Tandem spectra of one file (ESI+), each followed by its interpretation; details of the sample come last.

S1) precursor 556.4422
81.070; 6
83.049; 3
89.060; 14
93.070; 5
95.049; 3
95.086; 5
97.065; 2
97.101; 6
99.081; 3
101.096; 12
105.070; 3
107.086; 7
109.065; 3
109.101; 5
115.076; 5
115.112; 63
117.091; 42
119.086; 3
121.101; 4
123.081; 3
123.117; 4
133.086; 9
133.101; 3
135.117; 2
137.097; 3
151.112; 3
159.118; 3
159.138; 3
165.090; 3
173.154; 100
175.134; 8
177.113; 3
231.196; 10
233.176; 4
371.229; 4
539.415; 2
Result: Likely formula C28H58O9 ([M+NH4]+, ion C28H62NO9+). (p = 0.97). Retention 635 s.
Assigned peaks: 81.070 = C6H9+; 89.060 = C4H9O2+; 93.070 = C7H9+; 95.086 = C7H11+; 97.101 = C7H13+; 101.096 = C6H13O+; 107.086 = C8H11+; 109.101 = C8H13+; 115.076 = C6H11O2+; 115.112 = C7H15O+; 117.091 = C6H13O2+; 173.154 = C10H21O2+; 175.134 = C9H19O3+; 231.196 = C13H27O3+; 233.176 = C12H25O4+; 371.229 = C16H35O9+

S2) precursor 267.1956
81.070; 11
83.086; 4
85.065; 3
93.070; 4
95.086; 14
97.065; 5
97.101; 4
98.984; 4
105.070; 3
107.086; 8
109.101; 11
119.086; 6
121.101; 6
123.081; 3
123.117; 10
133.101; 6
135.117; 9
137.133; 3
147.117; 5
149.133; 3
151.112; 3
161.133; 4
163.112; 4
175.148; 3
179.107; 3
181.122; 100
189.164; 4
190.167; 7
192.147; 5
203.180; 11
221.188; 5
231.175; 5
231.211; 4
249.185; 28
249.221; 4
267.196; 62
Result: The ion is C16H27O3+. (p = 1.00). Retention 636 s.
Assigned peaks: 81.070 = C6H9+; 83.086 = C6H11+; 93.070 = C7H9+; 95.086 = C7H11+; 97.065 = C6H9O+; 97.101 = C7H13+; 107.086 = C8H11+; 109.101 = C8H13+; 119.086 = C9H11+; 123.117 = C9H15+; 135.117 = C10H15+; 147.117 = C11H15+; 161.133 = C12H17+; 181.122 = C11H17O2+; 203.180 = C15H23+; 231.175 = C16H23O+; 249.185 = C16H25O2+; 267.196 = precursor

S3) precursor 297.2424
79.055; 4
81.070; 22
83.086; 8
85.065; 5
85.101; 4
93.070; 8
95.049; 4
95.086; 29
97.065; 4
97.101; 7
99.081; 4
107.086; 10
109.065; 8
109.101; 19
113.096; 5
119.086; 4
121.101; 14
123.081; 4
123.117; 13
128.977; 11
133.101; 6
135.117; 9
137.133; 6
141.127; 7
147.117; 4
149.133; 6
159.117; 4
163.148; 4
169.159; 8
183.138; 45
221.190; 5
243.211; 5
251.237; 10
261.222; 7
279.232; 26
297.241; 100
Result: The ion is C18H33O3+. (p = 1.00). Retention 638 s.
Assigned peaks: 79.055 = C6H7+; 81.070 = C6H9+; 83.086 = C6H11+; 85.065 = C5H9O+; 85.101 = C6H13+; 93.070 = C7H9+; 95.049 = C6H7O+; 95.086 = C7H11+; 97.065 = C6H9O+; 97.101 = C7H13+; 99.081 = C6H11O+; 107.086 = C8H11+; 109.065 = C7H9O+; 109.101 = C8H13+; 113.096 = C7H13O+; 119.086 = C9H11+; 123.117 = C9H15+; 135.117 = C10H15+; 137.133 = C10H17+; 141.127 = C9H17O+; 147.117 = C11H15+; 149.133 = C11H17+; 159.117 = C12H15+; 163.148 = C12H19+; 169.159 = C11H21O+; 183.138 = C11H19O2+; 221.190 = C15H25O+; 243.211 = C18H27+; 251.237 = C17H31O+; 261.222 = C18H29O+; 279.232 = C18H31O2+; 297.241 = precursor

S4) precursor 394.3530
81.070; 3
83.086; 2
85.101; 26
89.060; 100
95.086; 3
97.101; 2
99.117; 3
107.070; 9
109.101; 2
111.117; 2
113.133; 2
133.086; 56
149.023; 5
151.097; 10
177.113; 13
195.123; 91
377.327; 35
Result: Likely formula C21H44O5 ([M+NH4]+, ion C21H48NO5+). (p = 0.95). Retention 660 s.
Assigned peaks: 85.101 = C6H13+; 107.070 = C4H11O3+; 151.097 = C6H15O4+; 195.123 = C8H19O5+; 377.327 = C21H45O5+
Possible structures for C21H44O5 [M+NH4]+ (probability): 2-[2-[2-(2-tridecoxyethoxy)ethoxy]ethoxy]ethanol, CCCCCCCCCCCCCOCCOCCOCCOCCO: 0.13; 2-[2-[2-(2-tridecan-7-yloxyethoxy)ethoxy]ethoxy]ethanol, CCCCCCC(CCCCCC)OCCOCCOCCOCCO: 0.06; CCCCCCCCCCCC(C)OCCOCCOCCOCCO (in silico): 0.04; other: 0.77

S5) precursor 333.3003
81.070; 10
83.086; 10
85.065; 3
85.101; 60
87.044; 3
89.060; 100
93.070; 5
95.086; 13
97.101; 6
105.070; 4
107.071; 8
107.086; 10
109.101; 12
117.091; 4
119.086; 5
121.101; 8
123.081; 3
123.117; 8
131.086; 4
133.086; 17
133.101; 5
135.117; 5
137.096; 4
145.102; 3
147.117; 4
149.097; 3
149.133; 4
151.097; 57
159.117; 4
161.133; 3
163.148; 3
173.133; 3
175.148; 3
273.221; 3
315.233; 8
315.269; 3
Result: Likely formula C19H40O4 ([M+H]+, ion C19H41O4+). Class: Organooxygen compounds. (p = 0.96). Retention 661 s.
Assigned peaks: 81.070 = C6H9+; 83.086 = C6H11+; 85.101 = C6H13+; 93.070 = C7H9+; 95.086 = C7H11+; 97.101 = C7H13+; 107.071 = C4H11O3+; 107.086 = C8H11+; 109.101 = C8H13+; 119.086 = C9H11+; 123.117 = C9H15+; 135.117 = C10H15+; 137.096 = C9H13O+; 147.117 = C11H15+; 151.097 = C6H15O4+
Possible structures for C19H40O4 [M+H]+ (probability): 2-[2-(2-tridecoxyethoxy)ethoxy]ethanol, CCCCCCCCCCCCCOCCOCCOCCO: 0.51; other: 0.49

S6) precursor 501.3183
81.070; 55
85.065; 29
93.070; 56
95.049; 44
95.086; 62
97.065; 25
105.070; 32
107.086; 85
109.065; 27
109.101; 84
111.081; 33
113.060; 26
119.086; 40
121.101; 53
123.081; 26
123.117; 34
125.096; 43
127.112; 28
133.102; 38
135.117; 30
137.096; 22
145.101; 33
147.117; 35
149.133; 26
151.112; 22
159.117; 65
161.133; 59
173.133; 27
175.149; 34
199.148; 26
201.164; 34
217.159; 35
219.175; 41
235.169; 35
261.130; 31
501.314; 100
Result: Formula C28H46O6 ([M+Na]+), rings plus double bonds: 6. No structure assigned. Retention 662 s.
Assigned peaks: 81.070 = C6H9+; 85.065 = C5H9O+; 93.070 = C7H9+; 95.049 = C6H7O+; 95.086 = C7H11+; 97.065 = C6H9O+; 105.070 = C8H9+; 107.086 = C8H11+; 109.065 = C7H9O+; 109.101 = C8H13+; 111.081 = C7H11O+; 113.060 = C6H9O2+; 119.086 = C9H11+; 123.117 = C9H15+; 125.096 = C8H13O+; 127.112 = C8H15O+; 135.117 = C10H15+; 137.096 = C9H13O+; 145.101 = C11H13+; 147.117 = C11H15+; 149.133 = C11H17+; 151.112 = C10H15O+; 159.117 = C12H15+; 161.133 = C12H17+; 173.133 = C13H17+; 175.149 = C13H19+; 199.148 = C15H19+; 201.164 = C15H21+; 217.159 = C15H21O+; 219.175 = C15H23O+; 235.169 = C15H23O2+; 501.314 = precursor

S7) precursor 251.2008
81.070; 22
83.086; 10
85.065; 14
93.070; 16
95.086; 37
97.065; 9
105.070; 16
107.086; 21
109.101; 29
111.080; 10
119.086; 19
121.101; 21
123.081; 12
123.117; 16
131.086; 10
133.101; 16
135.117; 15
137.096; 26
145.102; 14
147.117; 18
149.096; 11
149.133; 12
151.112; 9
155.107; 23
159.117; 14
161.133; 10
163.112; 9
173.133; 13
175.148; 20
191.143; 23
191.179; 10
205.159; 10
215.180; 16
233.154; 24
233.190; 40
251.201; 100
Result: The ion is C16H27O2+. (p = 1.00). Retention 662 s.
Assigned peaks: 81.070 = C6H9+; 83.086 = C6H11+; 85.065 = C5H9O+; 93.070 = C7H9+; 95.086 = C7H11+; 97.065 = C6H9O+; 105.070 = C8H9+; 107.086 = C8H11+; 109.101 = C8H13+; 111.080 = C7H11O+; 119.086 = C9H11+; 123.117 = C9H15+; 131.086 = C10H11+; 135.117 = C10H15+; 137.096 = C9H13O+; 147.117 = C11H15+; 149.096 = C10H13O+; 149.133 = C11H17+; 151.112 = C10H15O+; 155.107 = C9H15O2+; 161.133 = C12H17+; 163.112 = C11H15O+; 173.133 = C13H17+; 175.148 = C13H19+; 191.143 = C13H19O+; 191.179 = C14H23+; 205.159 = C14H21O+; 215.180 = C16H23+; 233.190 = C16H25O+; 251.201 = precursor

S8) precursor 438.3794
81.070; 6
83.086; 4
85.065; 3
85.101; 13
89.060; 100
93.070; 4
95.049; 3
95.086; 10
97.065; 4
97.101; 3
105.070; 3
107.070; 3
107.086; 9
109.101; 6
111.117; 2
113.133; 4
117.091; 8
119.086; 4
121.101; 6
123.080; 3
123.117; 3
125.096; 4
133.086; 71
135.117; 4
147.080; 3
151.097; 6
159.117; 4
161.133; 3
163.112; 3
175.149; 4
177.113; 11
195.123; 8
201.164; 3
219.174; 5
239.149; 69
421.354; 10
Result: Likely formula C23H48O6 ([M+NH4]+, ion C23H52NO6+). (p = 0.94). Retention 666 s.
Assigned peaks: 81.070 = C6H9+; 83.086 = C6H11+; 85.101 = C6H13+; 93.070 = C7H9+; 95.086 = C7H11+; 97.065 = C6H9O+; 107.086 = C8H11+; 109.101 = C8H13+; 117.091 = C6H13O2+; 151.097 = C6H15O4+; 159.117 = C12H15+; 195.123 = C8H19O5+; 219.174 = C15H23O+; 239.149 = C10H23O6+; 421.354 = C23H49O6+
Possible structures for C23H48O6 [M+NH4]+ (probability): 2-[2-[2-[2-(2-tridecoxyethoxy)ethoxy]ethoxy]ethoxy]ethanol, CCCCCCCCCCCCCOCCOCCOCCOCCOCCO: 0.30; other: 0.70

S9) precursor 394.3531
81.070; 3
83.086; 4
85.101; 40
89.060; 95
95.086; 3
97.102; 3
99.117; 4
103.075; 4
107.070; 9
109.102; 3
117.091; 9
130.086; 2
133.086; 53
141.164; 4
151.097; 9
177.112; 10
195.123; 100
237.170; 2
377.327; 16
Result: Likely formula C21H44O5 ([M+NH4]+, ion C21H48NO5+). (p = 0.94). Retention 666 s.
Assigned peaks: 85.101 = C6H13+; 99.117 = C7H15+; 107.070 = C4H11O3+; 117.091 = C6H13O2+; 151.097 = C6H15O4+; 195.123 = C8H19O5+; 377.327 = C21H45O5+
Possible structures for C21H44O5 [M+NH4]+ (probability): 2-[2-[2-(2-tridecoxyethoxy)ethoxy]ethoxy]ethanol, CCCCCCCCCCCCCOCCOCCOCCOCCO: 0.13; 2-[2-[2-(2-tridecan-7-yloxyethoxy)ethoxy]ethoxy]ethanol, CCCCCCC(CCCCCC)OCCOCCOCCOCCO: 0.06; CCCCCCCCCCCC(C)OCCOCCOCCOCCO (in silico): 0.04; other: 0.77

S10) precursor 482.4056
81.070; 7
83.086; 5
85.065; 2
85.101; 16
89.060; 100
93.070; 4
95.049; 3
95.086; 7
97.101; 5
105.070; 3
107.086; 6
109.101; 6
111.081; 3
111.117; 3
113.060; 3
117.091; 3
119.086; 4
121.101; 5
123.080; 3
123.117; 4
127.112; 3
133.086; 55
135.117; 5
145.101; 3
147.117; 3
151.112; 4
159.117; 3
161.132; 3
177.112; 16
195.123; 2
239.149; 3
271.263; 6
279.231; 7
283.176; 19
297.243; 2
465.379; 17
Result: Likely formula C25H52O7 ([M+NH4]+, ion C25H56NO7+). Class: Organooxygen compounds. (p = 0.95). Retention 668 s.
Assigned peaks: 81.070 = C6H9+; 83.086 = C6H11+; 85.101 = C6H13+; 95.086 = C7H11+; 97.101 = C7H13+; 107.086 = C8H11+; 109.101 = C8H13+; 119.086 = C9H11+; 135.117 = C10H15+; 283.176 = C12H27O7+; 465.379 = C25H53O7+
Possible structures for C25H52O7 [M+NH4]+ (probability): CCCCCCCCCCCCCOCCOCCOCCOCCOCCOCCO: 0.30; CC(C)CCCCCCCCCCOCCOCCOCCOCCOCCOCCO: 0.09; other: 0.61

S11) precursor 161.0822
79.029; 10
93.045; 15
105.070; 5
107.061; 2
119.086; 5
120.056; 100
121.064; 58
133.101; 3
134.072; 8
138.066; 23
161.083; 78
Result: The ion is C8H9N4+. (p = 1.00). Retention 673 s.
Assigned peaks: 79.029 = C4H3N2+; 93.045 = C5H5N2+; 120.056 = C6H6N3+; 121.064 = C6H7N3+•; 134.072 = C7H8N3+; 161.083 = precursor

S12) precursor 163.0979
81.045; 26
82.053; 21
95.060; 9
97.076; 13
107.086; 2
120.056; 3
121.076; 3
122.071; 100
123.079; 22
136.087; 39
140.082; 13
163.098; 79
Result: The ion is C8H11N4+. (p = 1.00). Retention 678 s.
Assigned peaks: 81.045 = C4H5N2+; 95.060 = C5H7N2+; 97.076 = C5H9N2+; 122.071 = C6H8N3+; 136.087 = C7H10N3+; 163.098 = precursor

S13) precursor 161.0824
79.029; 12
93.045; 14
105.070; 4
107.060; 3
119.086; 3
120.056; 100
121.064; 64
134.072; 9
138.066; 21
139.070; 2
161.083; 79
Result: The ion is C8H9N4+. (p = 1.00). Retention 679 s.
Assigned peaks: 79.029 = C4H3N2+; 93.045 = C5H5N2+; 120.056 = C6H6N3+; 121.064 = C6H7N3+•; 134.072 = C7H8N3+; 161.083 = precursor

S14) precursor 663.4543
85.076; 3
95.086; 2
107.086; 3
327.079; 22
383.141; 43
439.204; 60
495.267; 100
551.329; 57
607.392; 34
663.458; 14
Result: [M+H]+, C42H63O4P, CC(C)(C)c1ccc(OP(=O)(Oc2ccc(C(C)(C)C)cc2C(C)(C)C)Oc2ccc(C(C)(C)C)cc2C(C)(C)C)c(C(C)(C)C)c1, Tris(2,4-di-tert-butylphenyl)phosphate [level 2]. Retention 680 s.
Assigned peaks: 383.141 = C22H24O4P+; 439.204 = C26H32O4P+; 495.267 = C30H40O4P+; 551.329 = C34H48O4P+; 607.392 = C38H56O4P+; 663.458 = precursor

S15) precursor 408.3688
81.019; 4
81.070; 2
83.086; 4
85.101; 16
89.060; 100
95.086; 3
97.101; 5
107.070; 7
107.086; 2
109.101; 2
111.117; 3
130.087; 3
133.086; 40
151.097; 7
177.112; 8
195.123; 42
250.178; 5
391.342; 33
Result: Likely formula C22H46O5 ([M+NH4]+, ion C22H50NO5+). (p = 0.96). Retention 684 s.
Assigned peaks: 81.019 = CH5O4+; 85.101 = C6H13+; 97.101 = C7H13+; 107.070 = C4H11O3+; 151.097 = C6H15O4+; 195.123 = C8H19O5+; 391.342 = C22H47O5+
Possible structures for C22H46O5 [M+NH4]+ (probability): 2-[2-[2-(2-tetradecoxyethoxy)ethoxy]ethoxy]ethanol, CCCCCCCCCCCCCCOCCOCCOCCOCCO: 0.56; other: 0.44

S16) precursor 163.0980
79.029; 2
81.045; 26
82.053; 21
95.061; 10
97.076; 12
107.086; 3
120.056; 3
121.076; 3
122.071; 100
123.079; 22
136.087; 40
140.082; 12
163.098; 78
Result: The ion is C8H11N4+. (p = 1.00). Retention 685 s.
Assigned peaks: 81.045 = C4H5N2+; 95.061 = C5H7N2+; 97.076 = C5H9N2+; 122.071 = C6H8N3+; 136.087 = C7H10N3+; 163.098 = precursor

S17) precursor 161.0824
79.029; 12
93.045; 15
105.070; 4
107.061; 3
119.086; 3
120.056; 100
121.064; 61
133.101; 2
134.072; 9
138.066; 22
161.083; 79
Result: The ion is C8H9N4+. (p = 1.00). Retention 685 s.
Assigned peaks: 79.029 = C4H3N2+; 93.045 = C5H5N2+; 120.056 = C6H6N3+; 121.064 = C6H7N3+•; 134.072 = C7H8N3+; 161.083 = precursor

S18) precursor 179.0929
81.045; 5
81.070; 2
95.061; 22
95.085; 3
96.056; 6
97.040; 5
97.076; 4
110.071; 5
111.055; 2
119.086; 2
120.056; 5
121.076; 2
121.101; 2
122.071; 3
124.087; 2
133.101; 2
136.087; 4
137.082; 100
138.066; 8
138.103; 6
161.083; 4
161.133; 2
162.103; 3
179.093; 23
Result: The ion is C8H11N4O+. (p = 1.00). Retention 686 s.
Assigned peaks: 81.045 = C4H5N2+; 95.061 = C5H7N2+; 96.056 = C4H6N3+; 97.040 = C4H5N2O+; 110.071 = C5H8N3+; 120.056 = C6H6N3+; 137.082 = C6H9N4+; 138.066 = C6H8N3O+; 161.083 = C8H9N4+; 179.093 = precursor

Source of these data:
Source given for the study: environmental samples
MS platform: Q Exactive
Run details: material: aerosol filter extract
Project: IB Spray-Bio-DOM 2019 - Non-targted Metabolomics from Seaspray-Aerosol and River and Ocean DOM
